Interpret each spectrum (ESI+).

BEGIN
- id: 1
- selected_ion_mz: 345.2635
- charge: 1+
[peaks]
81.071 : 0.123 "C6H9+"
93.070 : 0.123 "C7H9+"
95.086 : 0.109 "C7H11+"
107.086 : 0.108 "C8H11+"
121.101 : 0.359 "C9H13+"
135.117 : 0.305 "C10H15+"
149.133 : 0.097 "C11H17+"
259.206 : 0.122 "C18H27O+"
277.216 : 1.000 "C18H29O2+"
309.242 : 0.447 "C19H33O3+"
END
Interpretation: Likely formula C19H36O5 ([M+H]+, ion C19H37O5+). Retention 527 s.

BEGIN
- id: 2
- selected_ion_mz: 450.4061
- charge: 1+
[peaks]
81.071 : 0.028
95.086 : 0.034 "C7H11+"
100.076 : 0.217 "C5H10NO+"
114.092 : 0.046 "C6H12NO+"
149.096 : 0.034 "C10H13O+"
171.150 : 0.027
320.295 : 0.788 "C21H38NO+"
397.311 : 0.047
433.379 : 0.041 "C27H49N2O2+"
450.406 : 1.000 "C27H52N3O2+ (precursor)"
END
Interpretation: Likely formula C27H51N3O2 ([M+H]+, ion C27H52N3O2+). Retention 529 s.

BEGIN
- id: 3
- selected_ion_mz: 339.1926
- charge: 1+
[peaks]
81.070 : 0.041 "C6H9+"
95.086 : 0.043 "C7H11+"
205.123 : 0.034
321.183 : 1.000 "C20H26NaO2+"
322.301 : 0.043
339.194 : 0.159 "C20H28NaO3+ (precursor)"
END
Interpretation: Likely formula C20H28O3 ([M+Na]+, ion C20H28NaO3+). Retention 532 s.
Candidates for C20H28O3 [M+Na]+, with the chance of each: CC(C)(O)c1ccc2c(c1)CCC1C(C)(C(=O)O)CCCC21C (0.07); CC(C)c1ccc2c(c1)C(O)CC1C(C)(C(=O)O)CCCC21C (0.04); not listed (0.89)

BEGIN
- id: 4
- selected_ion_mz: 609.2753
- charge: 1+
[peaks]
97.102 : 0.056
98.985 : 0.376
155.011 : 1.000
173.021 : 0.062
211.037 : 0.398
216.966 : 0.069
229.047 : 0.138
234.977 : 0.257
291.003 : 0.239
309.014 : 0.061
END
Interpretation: Unassigned. Retention 533 s.

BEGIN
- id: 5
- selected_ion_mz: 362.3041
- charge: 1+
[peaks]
80.050 : 0.433 "C5H6N+"
131.049 : 0.040 "C9H7O+"
137.060 : 0.159 "C8H9O2+"
138.063 : 0.072
149.060 : 0.292 "C9H9O2+"
151.076 : 0.202 "C9H11O2+"
163.076 : 0.146 "C10H11O2+"
177.091 : 0.058 "C11H13O2+"
345.277 : 0.056
362.306 : 1.000 "C23H40NO2+ (precursor)"
END
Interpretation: Ion formula C23H40NO2+; adduct and structure open. Likely class: Carboxylic acids and derivatives. Retention 539 s.

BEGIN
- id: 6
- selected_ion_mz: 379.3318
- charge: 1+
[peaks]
81.071 : 0.019 "C6H9+"
95.086 : 0.016 "C7H11+"
109.102 : 0.011
195.099 : 0.022
305.209 : 0.010
317.296 : 0.042 "C21H37N2+"
319.223 : 0.012
331.311 : 0.107 "C22H39N2+"
361.322 : 0.281 "C23H41N2O+"
379.333 : 1.000 "C23H43N2O2+ (precursor)"
END
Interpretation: Ion formula C23H43N2O2+; adduct and structure open. Retention 543 s.

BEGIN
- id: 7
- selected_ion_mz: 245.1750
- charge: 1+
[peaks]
93.070 : 0.149 "C7H9+"
95.086 : 0.112 "C7H11+"
97.065 : 0.189 "C6H9O+"
107.086 : 0.193 "C8H11+"
121.101 : 0.116 "C9H13+"
135.117 : 1.000 "C10H15+"
145.101 : 0.117 "C11H13+"
153.127 : 0.761 "C10H17O+"
163.112 : 0.254 "C11H15O+"
231.159 : 0.908 "C12H23O4+"
END
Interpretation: Likely formula C13H24O4 ([M+H]+, ion C13H25O4+). Likely class: Fatty Acyls. Retention 544 s.
Candidates for C13H24O4 [M+H]+, with the chance of each: Dimethyl undecanedioate, COC(=O)CCCCCCCCCC(=O)OC (0.14); 12-methoxy-12-oxododecanoic acid, COC(=O)CCCCCCCCCCC(=O)O (0.04); not listed (0.82)

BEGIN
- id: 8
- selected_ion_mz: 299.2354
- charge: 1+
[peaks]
81.071 : 0.363 "C6H9+"
95.086 : 0.453 "C7H11+"
109.102 : 0.299 "C8H13+"
121.101 : 0.186 "C9H13+"
135.081 : 0.180 "C9H11O+"
145.101 : 0.223 "C11H13+"
159.117 : 0.182 "C12H15+"
253.195 : 0.314 "C19H25+"
281.226 : 1.000 "C21H29+"
299.236 : 0.515 "C21H31O+ (precursor)"
END
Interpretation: Ion formula C21H31O+; adduct and structure open. Likely class: Steroids and steroid derivatives. Retention 546 s.

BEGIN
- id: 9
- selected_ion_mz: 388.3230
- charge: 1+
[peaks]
83.086 : 0.069 "C6H11+"
108.045 : 0.130 "C6H6NO+"
108.081 : 0.066 "C7H10N+"
131.049 : 0.083 "C9H7O+"
137.060 : 0.102 "C8H9O2+"
149.060 : 0.594 "C9H9O2+"
161.060 : 0.123 "C10H9O2+"
163.075 : 0.210 "C10H11O2+"
175.075 : 0.086 "C11H11O2+"
388.323 : 1.000 "C25H42NO2+ (precursor)"
END
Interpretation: Ion formula C25H42NO2+; adduct and structure open. Retention 548 s.

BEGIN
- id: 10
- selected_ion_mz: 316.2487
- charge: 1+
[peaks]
76.040 : 1.000 "C2H6NO2+"
81.071 : 0.116 "C6H9+"
83.086 : 0.152 "C6H11+"
97.102 : 0.124 "C7H13+"
121.102 : 0.173 "C9H13+"
135.117 : 0.135 "C10H15+"
205.195 : 0.157 "C15H25+"
223.206 : 0.128 "C15H27O+"
298.238 : 0.315 "C17H32NO3+"
298.310 : 0.146
END
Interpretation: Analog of 3-hydroxytetradecanoyl glycine (CCCCCCCCCCCC(O)CC(=O)NCC(=O)O); mass difference +14.0157, +CH2. 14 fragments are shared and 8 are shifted. So [M+H]+ of C17H33NO4. Reads as one more CH2 (methylated form or homolog). Retention 549 s.

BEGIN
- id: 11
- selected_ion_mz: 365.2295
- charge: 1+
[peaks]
81.071 : 0.043 "C6H9+"
83.061 : 0.026
93.070 : 0.027 "C7H9+"
95.086 : 0.058 "C7H11+"
105.070 : 0.034 "C8H9+"
109.102 : 0.034 "C8H13+"
121.101 : 0.027 "C9H13+"
239.125 : 0.109 "C11H20NaO4+"
333.207 : 0.035
365.230 : 1.000 "C19H34NaO5+ (precursor)"
END
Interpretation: Ion formula C19H34NaO5+; adduct and structure open. Another ion of the same compound would help confirm this. Retention 550 s.

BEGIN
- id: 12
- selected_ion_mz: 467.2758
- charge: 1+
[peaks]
81.071 : 0.114 "C6H9+"
83.086 : 0.056 "C6H11+"
95.086 : 0.123 "C7H11+"
97.102 : 0.043 "C7H13+"
98.985 : 0.674 "H4O4P+"
109.102 : 0.093 "C8H13+"
155.010 : 1.000 "C3H8O5P+"
173.021 : 0.278 "C3H10O6P+"
229.047 : 0.116 "C6H14O7P+"
247.058 : 0.057 "C6H16O8P+"
END
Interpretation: Ion formula C22H44O8P+; adduct and structure open. Likely class: Glycerophospholipids. Retention 551 s.

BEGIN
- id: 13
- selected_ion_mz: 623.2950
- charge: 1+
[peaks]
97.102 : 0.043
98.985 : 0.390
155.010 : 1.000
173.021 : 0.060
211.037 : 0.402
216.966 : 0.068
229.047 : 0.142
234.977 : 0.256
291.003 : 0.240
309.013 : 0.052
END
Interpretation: No confident match or formula. Retention 555 s.

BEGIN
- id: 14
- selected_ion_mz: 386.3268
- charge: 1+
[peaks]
81.070 : 0.054 "C6H9+"
95.086 : 0.061 "C7H11+"
102.055 : 0.053 "C4H8NO2+"
108.081 : 0.058 "C7H10N+"
278.284 : 0.192 "C19H36N+"
290.284 : 0.267 "C20H36N+"
308.295 : 0.087 "C20H38NO+"
338.305 : 1.000 "C21H40NO2+"
350.306 : 0.557 "C22H40NO2+"
368.316 : 0.498 "C22H42NO3+"
END
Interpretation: Ion formula C22H44NO4+; adduct and structure open. Retention 557 s.

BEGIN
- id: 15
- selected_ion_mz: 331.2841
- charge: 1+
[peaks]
81.071 : 0.506 "C6H9+"
83.086 : 0.500 "C6H11+"
95.086 : 0.526 "C7H11+"
97.102 : 0.531 "C7H13+"
109.102 : 0.378 "C8H13+"
121.102 : 0.289 "C9H13+"
133.101 : 0.317 "C10H13+"
161.133 : 0.298 "C12H17+"
245.226 : 1.000 "C18H29+"
263.237 : 0.958 "C18H31O+"
END
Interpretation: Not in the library, but it fragments like Neodihydroprotolichesterinic acid (CC1C(=O)OC(CCCCCCCCCC(C)(C)C)C1C(=O)O) offset by +4.0313 = +H4. (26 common, 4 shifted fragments) That gives C19H38O4 ([M+H]+). The scaffold is a hypothesis. Retention 557 s.

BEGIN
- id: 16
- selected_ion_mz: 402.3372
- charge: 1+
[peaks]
123.044 : 0.066 "C7H7O2+"
131.049 : 0.103 "C9H7O+"
137.060 : 0.113 "C8H9O2+"
145.065 : 0.066 "C10H9O+"
149.060 : 0.677 "C9H9O2+"
161.060 : 0.139 "C10H9O2+"
163.075 : 0.250 "C10H11O2+"
175.076 : 0.109 "C11H11O2+"
385.310 : 0.078 "C26H41O2+"
402.337 : 1.000 "C26H44NO2+ (precursor)"
END
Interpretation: Ion formula C26H44NO2+; adduct and structure open. Retention 561 s.

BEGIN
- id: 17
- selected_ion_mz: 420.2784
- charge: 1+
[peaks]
89.006 : 0.148 "C3H5OS+"
107.017 : 0.133 "C3H7O2S+"
120.012 : 0.404 "C3H6NO2S+"
122.027 : 0.338 "C3H8NO2S+"
160.043 : 0.196 "C6H10NO2S+"
178.053 : 0.141 "C6H12NO3S+"
179.037 : 1.000 "C6H11O4S+"
196.064 : 0.691 "C6H14NO4S+"
312.253 : 0.362 "C18H34NO3+"
344.225 : 0.623 "C18H34NO3S+"
END
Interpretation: Likely formula C21H41NO5S ([M+H]+, ion C21H42NO5S+). Likely class: Carboxylic acids and derivatives. Retention 563 s.
Candidates for C21H41NO5S [M+H]+, with the chance of each: CCCCCCCCCCCCCCC(=O)NC(CSCC(O)CO)C(=O)O (in silico) (0.23); not listed (0.77)

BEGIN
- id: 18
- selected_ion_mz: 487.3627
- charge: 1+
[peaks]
81.071 : 0.221 "C6H9+"
97.102 : 0.393 "C7H13+"
125.096 : 0.475 "C8H13O+"
135.117 : 0.350 "C10H15+"
189.112 : 0.523 "C9H17O4+"
217.143 : 0.364 "C11H21O4+"
415.321 : 0.415 "C27H43O3+"
433.331 : 1.000 "C27H45O4+"
444.257 : 0.274
451.342 : 0.284 "C27H47O5+"
END
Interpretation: Likely formula C27H50O7 ([M+H]+, ion C27H51O7+). Retention 565 s.

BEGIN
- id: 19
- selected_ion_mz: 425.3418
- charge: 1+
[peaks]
81.071 : 0.417 "C6H9+"
95.086 : 0.350 "C7H11+"
105.070 : 0.253 "C8H9+"
109.102 : 0.284 "C8H13+"
133.101 : 0.233 "C10H13+"
145.101 : 0.339 "C11H13+"
147.117 : 0.281 "C11H15+"
159.117 : 0.498 "C12H15+"
161.133 : 0.292 "C12H17+"
425.340 : 1.000 "C29H45O2+ (precursor)"
END
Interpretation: Formula only (level 4): ion C29H45O2+; adduct uncertain. Retention 566 s.

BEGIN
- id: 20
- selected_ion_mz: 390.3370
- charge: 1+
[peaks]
131.049 : 0.103 "C9H7O+"
137.060 : 0.045 "C8H9O2+"
145.065 : 0.090 "C10H9O+"
149.060 : 0.726 "C9H9O2+"
151.075 : 0.549 "C9H11O2+"
159.081 : 0.094 "C11H11O+"
163.075 : 0.351 "C10H11O2+"
177.091 : 0.139 "C11H13O2+"
373.310 : 0.138 "C25H41O2+"
390.337 : 1.000 "C25H44NO2+ (precursor)"
END
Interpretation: Ion formula C25H44NO2+; adduct and structure open. Retention 567 s.

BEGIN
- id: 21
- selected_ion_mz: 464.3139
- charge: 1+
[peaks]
81.071 : 0.079 "C6H9+"
84.081 : 0.076 "C5H10N+"
95.086 : 0.090 "C7H11+"
98.985 : 0.058 "H4O4P+"
155.011 : 0.063 "C3H8O5P+"
292.300 : 1.000 "C20H38N+"
310.311 : 0.721 "C20H40NO+"
390.277 : 0.082 "C20H41NO4P+"
446.303 : 0.362 "C23H45NO5P+"
464.315 : 0.424 "C23H47NO6P+ (precursor)"
END
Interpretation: Likely formula C23H46NO6P ([M+H]+, ion C23H47NO6P+). Retention 567 s.
Candidates for C23H46NO6P [M+H]+, with the chance of each: CCCCCC=CCC=CCCCCCCCCNCCOP(=O)(O)OCC(O)CO (in silico) (0.13); not listed (0.87)

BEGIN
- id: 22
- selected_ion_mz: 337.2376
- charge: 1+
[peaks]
81.071 : 0.090 "C6H9+"
93.070 : 0.053 "C7H9+"
95.086 : 0.108 "C7H11+"
123.044 : 1.000 "C7H7O2+"
149.060 : 0.053 "C9H9O2+"
163.075 : 0.061 "C10H11O2+"
277.217 : 0.064 "C18H29O2+"
305.211 : 0.761 "C19H29O3+"
319.311 : 0.155
337.237 : 0.080 "C20H33O4+ (precursor)"
END
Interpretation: Ion formula C20H33O4+; adduct and structure open. Retention 571 s.

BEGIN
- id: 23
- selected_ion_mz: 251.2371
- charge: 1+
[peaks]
81.071 : 0.542 "C6H9+"
83.086 : 0.353 "C6H11+"
95.086 : 0.569 "C7H11+"
97.102 : 0.398 "C7H13+"
109.102 : 0.353 "C8H13+"
121.102 : 0.443 "C9H13+"
135.117 : 0.408 "C10H15+"
149.133 : 0.304 "C11H17+"
233.227 : 0.644 "C17H29+"
251.237 : 1.000 "C17H31O+ (precursor)"
END
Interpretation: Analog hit: FA 14:1 | [M+H-H2O]+ | delta +42.0470 | +C3H6. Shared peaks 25, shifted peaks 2. Ion formula C17H31O+. Likely change: C3H6 more (longer chain). The formula is firmer than the structure. Retention 572 s.

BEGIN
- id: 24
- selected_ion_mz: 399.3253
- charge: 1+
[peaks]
81.071 : 0.380 "C6H9+"
95.086 : 0.482 "C7H11+"
109.102 : 0.308 "C8H13+"
121.102 : 0.275 "C9H13+"
135.117 : 0.305 "C10H15+"
149.096 : 0.398 "C10H13O+"
161.133 : 0.312 "C12H17+"
279.232 : 0.518 "C18H31O2+"
297.243 : 0.379
399.326 : 1.000 "C27H43O2+ (precursor)"
END
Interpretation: Ion formula C27H43O2+; adduct and structure open. Retention 576 s.
Candidates, with the chance of each: 3-hydroxy-5-cholestenoic acid, CC(CCCC(C)C1CCC2C3CC=C4CC(O)CCC4(C)C3CCC12C)C(=O)O as [M+H-H2O]+ (0.16); 7alpha,27-dihydroxycholestenone, C=C(CCCC(C)C1CCC2C3C(O)CC4CCCCC4(C)C3CCC12C)C(=O)O as [M+H-H2O]+ (0.09); 3beta,7beta-Dihydroxy-5beta-cholestan-26-oic acid, CC(CCCC(C)C1CCC2C3C(O)CC4CC(O)CCC4(C)C3CCC12C)C(=O)O as [M+H-2H2O]+ (0.07); Bile acid, CCC1C(O)C2C3CCC(C(C)CC(C)C(=O)O)C3(C)CCC2C2(C)CCC(O)CC12 as [M+H-2H2O]+ (0.05); not listed (0.63)

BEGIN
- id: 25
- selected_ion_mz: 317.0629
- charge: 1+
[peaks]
81.034 : 0.157 "C5H5O+"
97.029 : 0.086 "C5H5O2+"
98.985 : 1.000 "H4O4P+"
109.029 : 0.584 "C6H5O2+"
127.039 : 0.160 "C6H7O3+"
171.005 : 0.116 "C3H8O6P+"
173.021 : 0.231 "C3H10O6P+"
207.005 : 0.480 "C6H8O6P+"
243.027 : 0.103 "C6H12O8P+"
281.042 : 0.083 "C9H14O8P+"
END
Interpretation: Ion formula C9H18O10P+; adduct and structure open. Retention 579 s.

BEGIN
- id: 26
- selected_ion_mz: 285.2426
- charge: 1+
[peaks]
81.071 : 0.447 "C6H9+"
83.086 : 0.498 "C6H11+"
95.086 : 0.520 "C7H11+"
97.102 : 0.529 "C7H13+"
107.086 : 0.291 "C8H11+"
109.102 : 0.694 "C8H13+"
127.112 : 1.000
133.101 : 0.271 "C10H13+"
231.211 : 0.440 "C17H27+"
285.243 : 0.545 "C17H33O3+ (precursor)"
END
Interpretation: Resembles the [M+H]+ spectrum of 16-hydroxypalmitic acid (O=C(O)CCCCCCCCCCCCCCCO, m/z 273.2424); the precursor differs by +C. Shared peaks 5, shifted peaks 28. Formula C17H32O3, [M+H]+. The link is tentative. Retention 580 s.

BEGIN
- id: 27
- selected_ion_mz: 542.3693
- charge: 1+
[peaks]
116.107 : 0.354 "C6H14NO+"
184.133 : 0.099 "C10H18NO2+"
191.107 : 0.094 "C12H15O2+"
208.133 : 0.092 "C12H18NO2+"
227.128 : 0.087 "C12H19O4+"
240.159 : 0.176 "C13H22NO3+"
282.207 : 0.147 "C16H28NO3+"
324.217 : 0.502 "C18H30NO4+"
356.243 : 1.000 "C19H34NO5+"
444.296 : 0.093 "C23H42NO7+"
END
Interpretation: Formula only (level 4): C29H51NO8, [M+H]+. Retention 582 s.

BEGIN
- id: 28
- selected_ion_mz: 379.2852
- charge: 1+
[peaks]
81.071 : 0.053 "C6H9+"
89.043 : 0.053
95.086 : 0.064 "C7H11+"
111.045 : 0.043 "C6H7O2+"
123.044 : 1.000 "C7H7O2+"
149.060 : 0.050 "C9H9O2+"
163.075 : 0.042 "C10H11O2+"
333.240 : 0.041
333.279 : 0.050 "C22H37O2+"
361.274 : 0.628 "C23H37O3+"
END
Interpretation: Ion formula C23H39O4+; adduct and structure open. Retention 583 s.

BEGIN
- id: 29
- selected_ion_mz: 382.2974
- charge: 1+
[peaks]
81.071 : 0.073 "C6H9+"
95.086 : 0.078 "C7H11+"
102.055 : 0.409 "C4H8NO2+"
109.102 : 0.047 "C8H13+"
120.066 : 1.000 "C4H10NO3+"
322.346 : 0.036
341.206 : 0.092
364.283 : 0.038
382.299 : 0.515 "C22H40NO4+ (precursor)"
END
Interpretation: FA 18:2 amide of threonine, C22H39NO4, [M+H]+ (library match). Retention 584 s.

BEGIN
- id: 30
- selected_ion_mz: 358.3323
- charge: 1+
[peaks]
75.045 : 0.417 "C3H7O2+"
81.071 : 0.674 "C6H9+"
83.086 : 0.424 "C6H11+"
90.056 : 0.218
95.086 : 1.000 "C7H11+"
97.102 : 0.677 "C7H13+"
109.102 : 0.594 "C8H13+"
111.117 : 0.326 "C8H15+"
123.117 : 0.310 "C9H15+"
137.133 : 0.151 "C10H17+"
END
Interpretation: Ion formula C21H44NO3+; adduct and structure open. Retention 588 s.

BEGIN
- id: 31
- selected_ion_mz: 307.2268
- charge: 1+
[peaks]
81.071 : 0.343 "C6H9+"
85.065 : 0.239 "C5H9O+"
95.050 : 0.371 "C6H7O+"
95.086 : 0.362 "C7H11+"
151.112 : 1.000 "C10H15O+"
163.112 : 0.262 "C11H15O+"
177.128 : 0.247 "C12H17O+"
191.143 : 0.279 "C13H19O+"
275.201 : 0.802 "C18H27O2+"
307.227 : 0.700 "C19H31O3+ (precursor)"
END
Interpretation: Ion formula C19H31O3+; adduct and structure open. Retention 588 s.

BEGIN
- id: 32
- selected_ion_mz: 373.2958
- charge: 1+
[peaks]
81.071 : 0.448 "C6H9+"
95.086 : 0.470 "C7H11+"
109.102 : 0.325 "C8H13+"
121.101 : 0.344 "C9H13+"
135.117 : 0.307 "C10H15+"
149.133 : 0.300 "C11H17+"
245.226 : 0.347 "C18H29+"
263.237 : 0.756 "C18H31O+"
281.247 : 0.381 "C18H33O2+"
323.258 : 1.000
END
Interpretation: Level 3: related to MG 18:2, with +H2O (+18.0106 Da). 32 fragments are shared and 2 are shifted. Ion formula C21H41O5+. Treat the relationship as a lead only. Retention 588 s.

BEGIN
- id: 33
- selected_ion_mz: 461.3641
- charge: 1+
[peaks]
81.071 : 0.115 "C6H9+"
95.086 : 0.099 "C7H11+"
109.102 : 0.083 "C8H13+"
149.096 : 0.100 "C10H13O+"
163.112 : 0.081 "C11H15O+"
165.091 : 1.000 "C10H13O2+"
177.091 : 0.071 "C11H13O2+"
191.107 : 0.061 "C12H15O2+"
205.122 : 0.118 "C13H17O2+"
443.353 : 0.086 "C29H47O3+"
END
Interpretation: Ion formula C29H49O4+; adduct and structure open. Retention 591 s.

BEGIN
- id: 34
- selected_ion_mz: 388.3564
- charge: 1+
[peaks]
81.071 : 0.049 "C6H9+"
95.086 : 0.047 "C7H11+"
105.070 : 0.526 "C8H9+"
109.102 : 0.038 "C8H13+"
279.233 : 0.029
288.268 : 0.026 "C20H34N+"
293.248 : 0.043
347.219 : 0.056
370.347 : 0.152 "C26H44N+"
388.358 : 1.000 "C26H46NO+ (precursor)"
END
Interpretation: Likely formula C26H45NO ([M+H]+, ion C26H46NO+). Retention 591 s.

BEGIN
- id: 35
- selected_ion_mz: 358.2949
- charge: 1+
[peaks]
76.040 : 0.938 "C2H6NO2+"
83.086 : 0.266 "C6H11+"
97.102 : 0.573 "C7H13+"
107.086 : 0.333 "C8H11+"
120.066 : 0.362 "C4H10NO3+"
125.096 : 0.821 "C8H13O+"
203.128 : 1.000 "C10H19O4+"
277.216 : 0.572 "C18H29O2+"
309.242 : 0.242 "C19H33O3+"
340.285 : 0.304 "C20H38NO3+"
END
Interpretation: Ion formula C20H40NO4+; adduct and structure open. Retention 595 s.

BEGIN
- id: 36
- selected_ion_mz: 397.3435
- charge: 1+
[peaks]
81.071 : 0.145 "C6H9+"
95.086 : 0.162 "C7H11+"
105.071 : 0.091 "C8H9+"
109.102 : 0.109 "C8H13+"
141.103 : 0.083 "C7H13N2O+"
159.113 : 0.286 "C7H15N2O2+"
308.295 : 0.841 "C20H38NO+"
336.290 : 0.371 "C21H38NO2+"
379.332 : 1.000 "C23H43N2O2+"
380.331 : 0.170
END
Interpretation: Level 4: C23H44N2O3 | [M+H]+. Retention 597 s.

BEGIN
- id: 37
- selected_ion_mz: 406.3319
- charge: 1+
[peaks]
107.050 : 1.000 "C7H7O+"
133.065 : 0.205 "C9H9O+"
150.091 : 0.047 "C9H12NO+"
168.102 : 0.663 "C9H14NO2+"
318.299 : 0.094
335.306 : 0.070
336.309 : 0.301
388.321 : 0.091 "C25H42NO2+"
388.376 : 0.042
406.333 : 0.178 "C25H44NO3+ (precursor)"
END
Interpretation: Likely formula C25H43NO3 ([M+H]+, ion C25H44NO3+). Retention 598 s.
Candidates for C25H43NO3 [M+H]+, with the chance of each: CCCCCCCCCCCCCCCC(=O)NC(CO)Cc1ccc(O)cc1 (in silico) (0.17); not listed (0.83)

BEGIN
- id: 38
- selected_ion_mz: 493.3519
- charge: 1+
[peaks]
81.071 : 0.373 "C6H9+"
95.086 : 0.471 "C7H11+"
107.086 : 0.254 "C8H11+"
109.102 : 0.306 "C8H13+"
139.075 : 0.282 "C8H11O2+"
177.091 : 1.000 "C11H13O2+"
429.343 : 0.315
457.330 : 0.448
475.341 : 0.249 "C29H47O5+"
493.353 : 0.600 "C29H49O6+ (precursor)"
END
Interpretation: Ion formula C29H49O6+; adduct and structure open. Retention 606 s.

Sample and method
Sample origin: Mus musculus
MS platform: Q Exactive
Study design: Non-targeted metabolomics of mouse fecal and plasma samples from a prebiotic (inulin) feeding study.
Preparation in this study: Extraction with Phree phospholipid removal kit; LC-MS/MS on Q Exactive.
This injection: extract: Phree phospholipid removal kit; treatment: inulin prebiotic; material: feces
Study: Plasma and Fecal Samples
